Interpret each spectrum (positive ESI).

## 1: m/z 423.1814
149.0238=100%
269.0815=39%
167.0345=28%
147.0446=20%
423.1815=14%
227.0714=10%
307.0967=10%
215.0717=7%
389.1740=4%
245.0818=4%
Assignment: Composition C25H27O6+; not identified further. Possibly formed in the source. RT 206 s.
Peaks:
423.1815 = precursor
307.0967 = C19H15O4+
269.0815 = C16H13O4+
227.0714 = C14H11O3+
215.0717 = C13H11O3+
167.0345 = C8H7O4+
149.0238 = C8H5O3+
147.0446 = C9H7O2+

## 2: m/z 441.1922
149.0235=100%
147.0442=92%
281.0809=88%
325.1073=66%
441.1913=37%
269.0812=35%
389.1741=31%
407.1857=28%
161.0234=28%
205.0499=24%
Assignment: C25H29O7+; most likely C25H28O7 as [M+H]+. No structure assigned. RT 207 s.
Peaks:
441.1913 = precursor
325.1073 = C19H17O5+
281.0809 = C17H13O4+
269.0812 = C16H13O4+
205.0499 = C11H9O4+
161.0234 = C9H5O3+
149.0235 = C8H5O3+
147.0442 = C9H7O2+

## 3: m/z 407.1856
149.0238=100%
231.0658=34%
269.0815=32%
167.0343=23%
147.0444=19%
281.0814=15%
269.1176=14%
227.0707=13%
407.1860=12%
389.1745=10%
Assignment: Composition C25H27O5+; not identified further. RT 207 s.
Peaks:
407.1860 = precursor
281.0814 = C17H13O4+
269.1176 = C17H17O3+
269.0815 = C16H13O4+
231.0658 = C13H11O4+
227.0707 = C14H11O3+
167.0343 = C8H7O4+
149.0238 = C8H5O3+
147.0444 = C9H7O2+

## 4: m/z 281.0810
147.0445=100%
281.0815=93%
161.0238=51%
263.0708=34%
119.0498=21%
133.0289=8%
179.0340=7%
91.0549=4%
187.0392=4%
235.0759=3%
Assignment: Composition C17H13O4+; not identified further. Class: Linear 1,3-diarylpropanoids. Possibly formed in the source. RT 207 s.
Peaks:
281.0815 = precursor
263.0708 = C17H11O3+ loss of H2O
179.0340 = C9H7O4+
161.0238 = C9H5O3+
147.0445 = C9H7O2+
133.0289 = C8H5O2+
119.0498 = C8H7O+

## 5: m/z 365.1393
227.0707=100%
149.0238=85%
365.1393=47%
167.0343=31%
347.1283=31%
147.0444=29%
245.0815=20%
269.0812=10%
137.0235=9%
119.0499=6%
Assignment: Ion formula probably C22H21O5+. RT 208 s.
Peaks:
365.1393 = precursor
347.1283 = C22H19O4+ loss of H2O
269.0812 = C16H13O4+ loss of C6H8O
245.0815 = C14H13O4+
227.0707 = C14H11O3+
167.0343 = C8H7O4+
149.0238 = C8H5O3+
147.0444 = C9H7O2+
137.0235 = C7H5O3+
119.0499 = C8H7O+

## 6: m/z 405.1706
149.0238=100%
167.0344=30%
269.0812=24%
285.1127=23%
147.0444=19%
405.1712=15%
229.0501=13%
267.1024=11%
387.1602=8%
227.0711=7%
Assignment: Composition C25H25O5+; not identified further. RT 208 s.
Peaks:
405.1712 = precursor
387.1602 = C25H23O4+ loss of H2O
285.1127 = C17H17O4+
269.0812 = C16H13O4+
267.1024 = C17H15O3+
229.0501 = C13H9O4+
227.0711 = C14H11O3+
167.0344 = C8H7O4+
149.0238 = C8H5O3+
147.0444 = C9H7O2+

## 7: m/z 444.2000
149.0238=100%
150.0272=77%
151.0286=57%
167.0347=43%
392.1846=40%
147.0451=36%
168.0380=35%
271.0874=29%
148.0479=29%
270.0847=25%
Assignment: Unassigned. RT 209 s.

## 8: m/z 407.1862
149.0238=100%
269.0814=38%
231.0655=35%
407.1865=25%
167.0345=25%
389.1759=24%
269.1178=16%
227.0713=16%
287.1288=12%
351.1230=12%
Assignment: Composition C25H27O5+; not identified further. RT 209 s.
Peaks:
407.1865 = precursor
389.1759 = C25H25O4+ loss of H2O
351.1230 = C21H19O5+ loss of C4H8
287.1288 = C17H19O4+
269.1178 = C17H17O3+
269.0814 = C16H13O4+
231.0655 = C13H11O4+
227.0713 = C14H11O3+
167.0345 = C8H7O4+
149.0238 = C8H5O3+

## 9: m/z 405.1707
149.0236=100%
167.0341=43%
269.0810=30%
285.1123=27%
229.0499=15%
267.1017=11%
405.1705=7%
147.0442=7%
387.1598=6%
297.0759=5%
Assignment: Composition C25H25O5+; not identified further. RT 211 s.
Peaks:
405.1705 = precursor
387.1598 = C25H23O4+ loss of H2O
297.0759 = C17H13O5+
285.1123 = C17H17O4+
269.0810 = C16H13O4+
267.1017 = C17H15O3+
229.0499 = C13H9O4+
167.0341 = C8H7O4+
149.0236 = C8H5O3+
147.0442 = C9H7O2+

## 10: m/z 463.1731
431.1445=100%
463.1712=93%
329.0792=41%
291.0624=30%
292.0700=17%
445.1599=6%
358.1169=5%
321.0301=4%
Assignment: Not annotated. RT 211 s.

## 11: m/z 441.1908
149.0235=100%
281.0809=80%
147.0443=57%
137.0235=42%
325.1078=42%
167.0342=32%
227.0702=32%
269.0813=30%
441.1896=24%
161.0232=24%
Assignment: C25H29O7+; most likely C25H28O7 as [M+H]+. No structure assigned. RT 212 s.
Peaks:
441.1896 = precursor
325.1078 = C19H17O5+
281.0809 = C17H13O4+
269.0813 = C16H13O4+
227.0702 = C14H11O3+
167.0342 = C8H7O4+
161.0232 = C9H5O3+
149.0235 = C8H5O3+
147.0443 = C9H7O2+
137.0235 = C7H5O3+

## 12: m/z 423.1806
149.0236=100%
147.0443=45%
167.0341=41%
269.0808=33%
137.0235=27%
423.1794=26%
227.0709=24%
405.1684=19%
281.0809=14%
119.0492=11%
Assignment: Composition C25H27O6+; not identified further. RT 212 s.
Peaks:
423.1794 = precursor
281.0809 = C17H13O4+
269.0808 = C16H13O4+
227.0709 = C14H11O3+
167.0341 = C8H7O4+
149.0236 = C8H5O3+
147.0443 = C9H7O2+
137.0235 = C7H5O3+
119.0492 = C8H7O+

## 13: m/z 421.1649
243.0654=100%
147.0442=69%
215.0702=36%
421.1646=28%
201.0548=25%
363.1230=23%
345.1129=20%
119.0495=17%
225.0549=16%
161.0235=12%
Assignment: Composition C25H25O6+; not identified further. RT 212 s.
Peaks:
421.1646 = precursor
363.1230 = C22H19O5+ loss of C3H6O
345.1129 = C22H17O4+ loss of C3H8O2
243.0654 = C14H11O4+
225.0549 = C14H9O3+
215.0702 = C13H11O3+
201.0548 = C12H9O3+
161.0235 = C9H5O3+
147.0442 = C9H7O2+
119.0495 = C8H7O+

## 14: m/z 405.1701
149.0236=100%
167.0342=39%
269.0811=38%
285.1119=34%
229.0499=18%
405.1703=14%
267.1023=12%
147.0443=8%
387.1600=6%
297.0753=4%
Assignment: Composition C25H25O5+; not identified further. RT 213 s.
Peaks:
405.1703 = precursor
387.1600 = C25H23O4+ loss of H2O
269.0811 = C16H13O4+
267.1023 = C17H15O3+
229.0499 = C13H9O4+
167.0342 = C8H7O4+
149.0236 = C8H5O3+
147.0443 = C9H7O2+

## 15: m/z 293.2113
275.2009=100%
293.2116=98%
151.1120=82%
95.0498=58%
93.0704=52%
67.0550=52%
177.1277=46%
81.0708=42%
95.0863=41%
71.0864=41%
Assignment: Composition C18H29O3+; not identified further. RT 214 s.
Peaks:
293.2116 = precursor
275.2009 = C18H27O2+ loss of H2O
177.1277 = C12H17O+
151.1120 = C10H15O+
95.0863 = C7H11+
95.0498 = C6H7O+
93.0704 = C7H9+
81.0708 = C6H9+
71.0864 = C5H11+
67.0550 = C5H7+

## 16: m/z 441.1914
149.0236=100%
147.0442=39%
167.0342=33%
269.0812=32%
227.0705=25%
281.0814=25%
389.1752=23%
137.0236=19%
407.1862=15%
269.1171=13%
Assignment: Composition C25H29O7+; not identified further. RT 214 s.
Peaks:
281.0814 = C17H13O4+
269.1171 = C17H17O3+
269.0812 = C16H13O4+
227.0705 = C14H11O3+
167.0342 = C8H7O4+
149.0236 = C8H5O3+
147.0442 = C9H7O2+
137.0236 = C7H5O3+

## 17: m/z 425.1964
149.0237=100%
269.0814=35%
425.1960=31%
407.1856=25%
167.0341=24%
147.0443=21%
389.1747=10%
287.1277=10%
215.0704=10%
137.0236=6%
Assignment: Composition C25H29O6+; not identified further. RT 214 s.
Peaks:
425.1960 = precursor
407.1856 = C25H27O5+ loss of H2O
389.1747 = C25H25O4+ loss of 2 H2O
287.1277 = C17H19O4+
269.0814 = C16H13O4+
215.0704 = C13H11O3+
167.0341 = C8H7O4+
149.0237 = C8H5O3+
147.0443 = C9H7O2+
137.0236 = C7H5O3+

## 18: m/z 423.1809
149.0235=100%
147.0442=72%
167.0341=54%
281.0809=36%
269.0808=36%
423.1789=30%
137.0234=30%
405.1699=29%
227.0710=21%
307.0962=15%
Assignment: Composition C25H27O6+; not identified further. RT 215 s.
Peaks:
423.1789 = precursor
405.1699 = C25H25O5+ loss of H2O
281.0809 = C17H13O4+
269.0808 = C16H13O4+
227.0710 = C14H11O3+
167.0341 = C8H7O4+
149.0235 = C8H5O3+
147.0442 = C9H7O2+
137.0234 = C7H5O3+

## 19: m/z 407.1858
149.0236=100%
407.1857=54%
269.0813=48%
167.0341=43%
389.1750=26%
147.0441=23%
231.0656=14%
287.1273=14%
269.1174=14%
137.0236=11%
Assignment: Composition C25H27O5+; not identified further. Possibly an in-source product of scan 17. RT 216 s.
Peaks:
407.1857 = precursor
389.1750 = C25H25O4+ loss of H2O
269.1174 = C17H17O3+
269.0813 = C16H13O4+
231.0656 = C13H11O4+
167.0341 = C8H7O4+
149.0236 = C8H5O3+
147.0441 = C9H7O2+
137.0236 = C7H5O3+

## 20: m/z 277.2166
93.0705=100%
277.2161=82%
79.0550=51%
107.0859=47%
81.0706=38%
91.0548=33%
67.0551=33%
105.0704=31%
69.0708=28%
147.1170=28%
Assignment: Composition C18H29O2+; not identified further. RT 216 s.
Peaks:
277.2161 = precursor
147.1170 = C11H15+
107.0859 = C8H11+
105.0704 = C8H9+
93.0705 = C7H9+
91.0548 = C7H7+
81.0706 = C6H9+
79.0550 = C6H7+
69.0708 = C5H9+
67.0551 = C5H7+

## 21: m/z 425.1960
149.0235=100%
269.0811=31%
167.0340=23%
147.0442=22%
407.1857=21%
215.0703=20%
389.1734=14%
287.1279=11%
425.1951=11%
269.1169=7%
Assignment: C25H29O6+; most likely C25H28O6 as [M+H]+. No structure assigned. RT 217 s.
Peaks:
425.1951 = precursor
407.1857 = C25H27O5+ loss of H2O
287.1279 = C17H19O4+
269.0811 = C16H13O4+
215.0703 = C13H11O3+
167.0340 = C8H7O4+
149.0235 = C8H5O3+
147.0442 = C9H7O2+
Chance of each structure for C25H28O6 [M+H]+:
C=C(C)C1CCC(C)(C(O)Cc2c(O)ccc(C(=O)C=Cc3ccc(O)cc3)c2O)O1: 0.06
C=C(C)C(O)CCC1(C)Oc2ccc3c(c2CC1O)OC(c1ccc(O)cc1)CC3=O (in silico): 0.04
other: 0.90

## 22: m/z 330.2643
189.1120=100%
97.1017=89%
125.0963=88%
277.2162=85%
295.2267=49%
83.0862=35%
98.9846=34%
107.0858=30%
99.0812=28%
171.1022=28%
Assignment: C18H36NO4+; most likely C18H32O4 as [M+NH4]+. No structure assigned. Class: Fatty Acyls. RT 217 s.
Peaks:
295.2267 = C18H31O3+ loss of H2O + NH3
277.2162 = C18H29O2+ loss of 2 H2O + NH3
189.1120 = C9H17O4+
171.1022 = C9H15O3+
125.0963 = C8H13O+
107.0858 = C8H11+
99.0812 = C6H11O+
97.1017 = C7H13+
83.0862 = C6H11+

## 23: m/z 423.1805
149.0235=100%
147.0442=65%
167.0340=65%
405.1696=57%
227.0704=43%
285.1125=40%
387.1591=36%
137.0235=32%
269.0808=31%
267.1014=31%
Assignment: Composition C25H27O6+; not identified further. RT 218 s.
Peaks:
405.1696 = C25H25O5+ loss of H2O
387.1591 = C25H23O4+ loss of 2 H2O
285.1125 = C17H17O4+
269.0808 = C16H13O4+
227.0704 = C14H11O3+
167.0340 = C8H7O4+
149.0235 = C8H5O3+
147.0442 = C9H7O2+
137.0235 = C7H5O3+

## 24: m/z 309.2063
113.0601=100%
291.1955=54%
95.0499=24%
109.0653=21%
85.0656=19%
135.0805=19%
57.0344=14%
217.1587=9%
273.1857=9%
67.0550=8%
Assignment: Composition C18H29O4+; not identified further. RT 218 s.
Peaks:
291.1955 = C18H27O3+ loss of H2O
273.1857 = C18H25O2+ loss of 2 H2O
217.1587 = C15H21O+ loss of C3H8O3
135.0805 = C9H11O+
113.0601 = C6H9O2+
109.0653 = C7H9O+
95.0499 = C6H7O+
85.0656 = C5H9O+
67.0550 = C5H7+
57.0344 = C3H5O+

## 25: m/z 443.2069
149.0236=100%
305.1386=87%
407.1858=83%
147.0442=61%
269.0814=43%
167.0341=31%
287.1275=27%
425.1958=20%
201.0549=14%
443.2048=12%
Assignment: C25H31O7+; most likely C25H30O7 as [M+H]+. No structure assigned. RT 219 s.
Peaks:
443.2048 = precursor
425.1958 = C25H29O6+ loss of H2O
407.1858 = C25H27O5+ loss of 2 H2O
305.1386 = C17H21O5+
269.0814 = C16H13O4+
201.0549 = C12H9O3+
167.0341 = C8H7O4+
149.0236 = C8H5O3+
147.0442 = C9H7O2+

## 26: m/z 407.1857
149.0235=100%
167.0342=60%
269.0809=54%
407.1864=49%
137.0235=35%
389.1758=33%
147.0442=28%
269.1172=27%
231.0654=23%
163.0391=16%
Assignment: Composition C25H27O5+; not identified further. RT 219 s.
Peaks:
407.1864 = precursor
389.1758 = C25H25O4+ loss of H2O
269.1172 = C17H17O3+
269.0809 = C16H13O4+
231.0654 = C13H11O4+
167.0342 = C8H7O4+
163.0391 = C9H7O3+
149.0235 = C8H5O3+
147.0442 = C9H7O2+
137.0235 = C7H5O3+

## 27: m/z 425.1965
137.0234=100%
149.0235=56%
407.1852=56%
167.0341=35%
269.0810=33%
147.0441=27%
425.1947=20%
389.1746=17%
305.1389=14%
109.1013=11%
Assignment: Composition C25H29O6+; not identified further. RT 219 s.
Peaks:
425.1947 = precursor
407.1852 = C25H27O5+ loss of H2O
389.1746 = C25H25O4+ loss of 2 H2O
305.1389 = C17H21O5+
269.0810 = C16H13O4+
167.0341 = C8H7O4+
149.0235 = C8H5O3+
147.0441 = C9H7O2+
137.0234 = C7H5O3+
109.1013 = C8H13+

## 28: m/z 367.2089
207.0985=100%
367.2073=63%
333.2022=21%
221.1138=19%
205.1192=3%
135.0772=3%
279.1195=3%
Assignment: Unassigned. RT 221 s.

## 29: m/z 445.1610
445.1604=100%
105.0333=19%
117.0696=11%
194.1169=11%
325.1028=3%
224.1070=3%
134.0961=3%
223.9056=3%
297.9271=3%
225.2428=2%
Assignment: No confident match or formula. RT 223 s.

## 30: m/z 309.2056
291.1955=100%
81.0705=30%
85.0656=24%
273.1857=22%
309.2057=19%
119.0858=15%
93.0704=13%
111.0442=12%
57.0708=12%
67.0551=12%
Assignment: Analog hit: FA 18:2;O3 | [M+H-2H2O]+ | delta +15.9949 | +O. 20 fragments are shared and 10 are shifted. Ion formula C18H29O4+. Treat the relationship as a lead only. RT 224 s.
Peaks:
309.2057 = precursor
291.1955 = C18H27O3+ loss of H2O
273.1857 = C18H25O2+ loss of 2 H2O
119.0858 = C9H11+
111.0442 = C6H7O2+
93.0704 = C7H9+
85.0656 = C5H9O+
81.0705 = C6H9+
67.0551 = C5H7+

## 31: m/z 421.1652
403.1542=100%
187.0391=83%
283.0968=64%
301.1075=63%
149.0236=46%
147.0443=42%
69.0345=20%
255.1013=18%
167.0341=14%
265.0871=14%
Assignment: Composition C25H25O6+; not identified further. RT 225 s.
Peaks:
403.1542 = C25H23O5+ loss of H2O
301.1075 = C17H17O5+
283.0968 = C17H15O4+
265.0871 = C17H13O3+
187.0391 = C11H7O3+
167.0341 = C8H7O4+
149.0236 = C8H5O3+
147.0443 = C9H7O2+
69.0345 = C4H5O+

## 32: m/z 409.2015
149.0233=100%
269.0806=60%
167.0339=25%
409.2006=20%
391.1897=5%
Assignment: C25H29O5+; most likely C25H28O5 as [M+H]+. No structure assigned. RT 225 s.
Peaks:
409.2006 = precursor
167.0339 = C8H7O4+
149.0233 = C8H5O3+

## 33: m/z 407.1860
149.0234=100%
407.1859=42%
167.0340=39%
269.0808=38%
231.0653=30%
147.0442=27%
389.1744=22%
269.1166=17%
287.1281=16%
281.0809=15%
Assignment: Composition C25H27O5+; not identified further. RT 225 s.
Peaks:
407.1859 = precursor
287.1281 = C17H19O4+
281.0809 = C17H13O4+
269.0808 = C16H13O4+
231.0653 = C13H11O4+
167.0340 = C8H7O4+
149.0234 = C8H5O3+
147.0442 = C9H7O2+

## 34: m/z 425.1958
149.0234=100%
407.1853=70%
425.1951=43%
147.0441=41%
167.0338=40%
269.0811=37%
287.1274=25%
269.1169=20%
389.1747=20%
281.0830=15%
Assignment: C25H29O6+; most likely C25H28O6 as [M+H]+. No structure assigned. RT 225 s.
Peaks:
425.1951 = precursor
407.1853 = C25H27O5+ loss of H2O
389.1747 = C25H25O4+ loss of 2 H2O
269.0811 = C16H13O4+
167.0338 = C8H7O4+
149.0234 = C8H5O3+
147.0441 = C9H7O2+

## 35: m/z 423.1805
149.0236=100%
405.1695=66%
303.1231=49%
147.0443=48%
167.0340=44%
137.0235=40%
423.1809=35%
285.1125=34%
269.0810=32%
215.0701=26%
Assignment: Composition C25H27O6+; not identified further. RT 227 s.
Peaks:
423.1809 = precursor
405.1695 = C25H25O5+ loss of H2O
303.1231 = C17H19O5+
285.1125 = C17H17O4+
269.0810 = C16H13O4+
215.0701 = C13H11O3+
167.0340 = C8H7O4+
149.0236 = C8H5O3+
147.0443 = C9H7O2+
137.0235 = C7H5O3+

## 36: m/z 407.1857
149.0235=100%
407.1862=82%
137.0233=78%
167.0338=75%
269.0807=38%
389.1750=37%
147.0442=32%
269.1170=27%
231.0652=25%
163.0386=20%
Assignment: Composition C25H27O5+; not identified further. Possibly formed in the source. RT 228 s.
Peaks:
407.1862 = precursor
389.1750 = C25H25O4+ loss of H2O
269.0807 = C16H13O4+
231.0652 = C13H11O4+
167.0338 = C8H7O4+
163.0386 = C9H7O3+
149.0235 = C8H5O3+
147.0442 = C9H7O2+
137.0233 = C7H5O3+

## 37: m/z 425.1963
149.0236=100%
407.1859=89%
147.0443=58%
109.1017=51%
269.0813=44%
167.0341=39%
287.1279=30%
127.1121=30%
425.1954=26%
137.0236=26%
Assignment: Composition C25H29O6+; not identified further. RT 229 s.
Peaks:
425.1954 = precursor
407.1859 = C25H27O5+ loss of H2O
287.1279 = C17H19O4+
269.0813 = C16H13O4+
167.0341 = C8H7O4+
149.0236 = C8H5O3+
147.0443 = C9H7O2+
137.0236 = C7H5O3+
127.1121 = C8H15O+
109.1017 = C8H13+

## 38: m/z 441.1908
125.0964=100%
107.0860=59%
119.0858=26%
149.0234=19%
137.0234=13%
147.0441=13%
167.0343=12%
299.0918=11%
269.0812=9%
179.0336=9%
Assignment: C25H29O7+; most likely C25H28O7 as [M+H]+. No structure assigned. RT 229 s.
Peaks:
299.0918 = C17H15O5+
269.0812 = C16H13O4+
179.0336 = C9H7O4+
167.0343 = C8H7O4+
149.0234 = C8H5O3+
147.0441 = C9H7O2+
137.0234 = C7H5O3+
125.0964 = C8H13O+
119.0858 = C9H11+
107.0860 = C8H11+
Chance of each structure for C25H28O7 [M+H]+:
Xanthokeismin C, C=C(C)C(O)CCC(C)(O)C1Oc2ccc(C(=O)C=Cc3ccc(O)cc3)c(O)c2C1O: 0.15
Xanthokeismin B, CC(C)(O)C=CCC(C)(O)C1Oc2ccc(C(=O)C=Cc3ccc(O)cc3)c(O)c2C1O: 0.08
other: 0.77

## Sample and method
Sample origin: Baliospermum solanifolium
MS platform: Q Exactive
Extract: ethyl acetate (100%)
Material: leaves
Method: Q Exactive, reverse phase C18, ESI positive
Study: sdiv ecometabolomics toydataset
